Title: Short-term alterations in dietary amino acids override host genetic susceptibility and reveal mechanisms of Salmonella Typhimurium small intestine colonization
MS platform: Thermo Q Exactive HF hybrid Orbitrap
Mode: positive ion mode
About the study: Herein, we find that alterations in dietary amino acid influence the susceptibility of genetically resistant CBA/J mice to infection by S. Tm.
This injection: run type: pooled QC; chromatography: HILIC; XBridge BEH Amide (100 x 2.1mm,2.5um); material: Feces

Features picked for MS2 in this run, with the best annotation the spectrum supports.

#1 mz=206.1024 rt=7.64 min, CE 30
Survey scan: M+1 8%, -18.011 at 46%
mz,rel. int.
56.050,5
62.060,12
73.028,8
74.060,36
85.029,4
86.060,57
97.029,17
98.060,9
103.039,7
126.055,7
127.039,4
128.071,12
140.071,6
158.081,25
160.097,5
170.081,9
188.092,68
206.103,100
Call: Composition C8H16NO5+; not identified further.
Peak formulas, by exact mass: m/z 56.050 C3H6N+ (C5H10O5 lost); m/z 62.060 C2H8NO+ (C6H8O4 lost); m/z 73.028 C3H5O2+ (C5H11NO3 lost); m/z 74.060 C3H8NO+ (C5H8O4 lost); m/z 85.029 C4H5O2+ (C4H11NO3 lost); m/z 86.060 C4H8NO+ (C4H8O4 lost); m/z 97.029 C5H5O2+ (C3H11NO3 lost); m/z 98.060 C5H8NO+ (C3H8O4 lost); m/z 103.039 C4H7O3+ (C4H9NO2 lost); m/z 126.055 C6H8NO2+ (C2H8O3 lost); m/z 127.039 C6H7O3+ (C2H9NO2 lost); m/z 128.071 C6H10NO2+ (C2H6O3 lost); m/z 140.071 C7H10NO2+ (CH6O3 lost); m/z 158.081 C7H12NO3+ (CH4O2 lost); m/z 160.097 C7H14NO3+ (CH2O2 lost); m/z 170.081 C8H12NO3+ (2 H2O lost); m/z 188.092 C8H14NO4+ (H2O lost); m/z 206.103 precursor

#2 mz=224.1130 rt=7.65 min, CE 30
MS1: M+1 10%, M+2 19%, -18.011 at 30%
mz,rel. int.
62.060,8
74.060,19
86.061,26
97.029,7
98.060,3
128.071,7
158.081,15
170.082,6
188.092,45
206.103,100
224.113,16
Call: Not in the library, but it fragments like a known compound (CC(NC(C=O)C(O)C(O)C(O)CO)C(O)O) offset by -30.0106 = -CH2O. That gives C8H17NO6 ([M+H]+).
Peak formulas, by exact mass: m/z 62.060 C2H8NO+ (C6H10O5 lost); m/z 74.060 C3H8NO+ (C5H10O5 lost); m/z 86.061 C4H8NO+ (C4H10O5 lost); m/z 97.029 C5H5O2+ (C3H13NO4 lost); m/z 98.060 C5H8NO+ (C3H10O5 lost); m/z 128.071 C6H10NO2+ (C2H8O4 lost); m/z 158.081 C7H12NO3+ (CH6O3 lost); m/z 170.082 C8H12NO3+ (3 H2O lost); m/z 188.092 C8H14NO4+ (2 H2O lost); m/z 206.103 C8H16NO5+ (H2O lost); m/z 224.113 precursor

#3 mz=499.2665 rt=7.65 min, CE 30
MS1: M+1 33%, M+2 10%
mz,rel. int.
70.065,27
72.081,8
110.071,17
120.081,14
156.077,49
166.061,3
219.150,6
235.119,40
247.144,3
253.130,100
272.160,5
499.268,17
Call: Composition C25H35N6O5+; not identified further.
Peak formulas, by exact mass: m/z 70.065 C4H8N+; m/z 72.081 C4H10N+; m/z 110.071 C5H8N3+; m/z 120.081 C8H10N+; m/z 156.077 C6H10N3O2+; m/z 219.150 C13H19N2O+; m/z 235.119 C11H15N4O2+; m/z 253.130 C11H17N4O3+; m/z 272.160 C12H22N3O4+; m/z 499.268 precursor

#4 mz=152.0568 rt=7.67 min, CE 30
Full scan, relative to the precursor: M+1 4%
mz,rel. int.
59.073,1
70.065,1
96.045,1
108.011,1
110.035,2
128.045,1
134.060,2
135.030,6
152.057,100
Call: Composition C5H6N5O+; not identified further.
Peak formulas, by exact mass: m/z 110.035 C4H4N3O+ (CH2N2 lost); m/z 135.030 C5H3N4O+ (NH3 lost); m/z 152.057 precursor

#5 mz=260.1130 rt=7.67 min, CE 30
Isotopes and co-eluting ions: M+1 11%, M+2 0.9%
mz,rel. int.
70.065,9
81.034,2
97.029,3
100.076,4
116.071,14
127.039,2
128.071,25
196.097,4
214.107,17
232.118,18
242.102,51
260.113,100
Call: Composition C11H18NO6+; not identified further. Class: Carboxylic acids and derivatives.
Peak formulas, by exact mass: m/z 70.065 C4H8N+ (C7H10O6 lost); m/z 97.029 C5H5O2+ (C6H13NO4 lost); m/z 100.076 C5H10NO+ (C6H8O5 lost); m/z 116.071 C5H10NO2+ (C6H8O4 lost); m/z 128.071 C6H10NO2+ (C5H8O4 lost); m/z 196.097 C10H14NO3+ (CH2O2 + H2O lost); m/z 214.107 C10H16NO4+ (CH2O2 lost); m/z 232.118 C10H18NO5+ (CO lost); m/z 242.102 C11H16NO5+ (H2O lost); m/z 260.113 precursor

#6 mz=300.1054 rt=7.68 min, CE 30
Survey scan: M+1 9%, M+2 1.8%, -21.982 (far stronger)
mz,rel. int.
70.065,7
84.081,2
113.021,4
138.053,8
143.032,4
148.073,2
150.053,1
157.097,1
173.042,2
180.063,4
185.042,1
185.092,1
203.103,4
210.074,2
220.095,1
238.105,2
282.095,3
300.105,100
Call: Ion C11H19NNaO7+, likely [M+Na]+ of C11H19NO7; structure open. Class: Carboxylic acids and derivatives.
Ranked candidates for C11H19NO7 [M+Na]+: O=C(CN1CCCC1C(=O)O)C(O)C(O)C(O)CO: 0.11; O=C(O)C1CCCN1C1C(O)OC(CO)C(O)C1O: 0.09; N-(1-Deoxy-1-fructosyl)proline, O=C(O)C1CCCN1CC1(O)OC(CO)C(O)C1O: 0.04; O=C(O)C1CCCN1C1(CO)OC(CO)C(O)C1O: 0.04; other: 0.72
Peak formulas, by exact mass: m/z 70.065 C4H8N+; m/z 84.081 C5H10N+; m/z 113.021 C3H6NaO3+ (C8H13NO4 lost); m/z 138.053 C5H9NNaO2+ (C6H10O5 lost); m/z 143.032 C4H8NaO4+ (C7H11NO3 lost); m/z 148.073 C7H11NNaO+ (C4H8O6 lost); m/z 150.053 C6H9NNaO2+ (C5H10O5 lost); m/z 173.042 C5H10NaO5+ (C6H9NO2 lost); m/z 180.063 C7H11NNaO3+ (C4H8O4 lost); m/z 185.042 C6H10NaO5+ (C5H9NO2 lost); m/z 210.074 C8H13NNaO4+ (C3H6O3 lost); m/z 220.095 C10H15NNaO3+ (CH4O4 lost); m/z 238.105 C10H17NNaO4+ (CH2O3 lost); m/z 282.095 C11H17NNaO6+ (H2O lost); m/z 300.105 precursor

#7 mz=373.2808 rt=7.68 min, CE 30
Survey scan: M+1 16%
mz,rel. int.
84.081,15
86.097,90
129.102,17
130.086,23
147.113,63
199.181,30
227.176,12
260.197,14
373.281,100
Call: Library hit: isoleucylisoleucyllysine; C18H36N4O4; [M+H]+; CCC(C)C(N)C(=O)NC(C(=O)NC(CCCCN)C(=O)O)C(C)CC. Regioisomers cannot be ruled out by MS2. (Polypeptides).
Peak formulas, by exact mass: m/z 84.081 C5H10N+; m/z 86.097 C5H12N+; m/z 129.102 C6H13N2O+; m/z 130.086 C6H12NO2+; m/z 147.113 C6H15N2O2+; m/z 199.181 C11H23N2O+ (C7H14N2O3 lost); m/z 227.176 C12H23N2O2+ (C6H14N2O2 lost); m/z 260.197 C12H26N3O3+ (C6H11NO lost); m/z 373.281 precursor

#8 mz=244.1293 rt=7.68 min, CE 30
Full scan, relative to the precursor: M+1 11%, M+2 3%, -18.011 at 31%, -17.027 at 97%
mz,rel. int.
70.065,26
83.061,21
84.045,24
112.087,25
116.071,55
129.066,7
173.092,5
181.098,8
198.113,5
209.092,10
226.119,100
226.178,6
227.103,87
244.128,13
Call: Composition C10H18N3O4+; not identified further.
Peak formulas, by exact mass: m/z 70.065 C4H8N+ (C6H10N2O4 lost); m/z 83.061 C4H7N2+ (C6H11NO4 lost); m/z 84.045 C4H6NO+ (C6H12N2O3 lost); m/z 112.087 C5H10N3+ (C5H8O4 lost); m/z 116.071 C5H10NO2+ (C5H8N2O2 lost); m/z 129.066 C5H9N2O2+ (C5H9NO2 lost); m/z 173.092 C7H13N2O3+ (C3H5NO lost); m/z 181.098 C9H13N2O2+ (CH5NO2 lost); m/z 209.092 C10H13N2O3+ (H2O + NH3 lost); m/z 226.119 C10H16N3O3+ (H2O lost); m/z 227.103 C10H15N2O4+ (NH3 lost); m/z 244.128 precursor
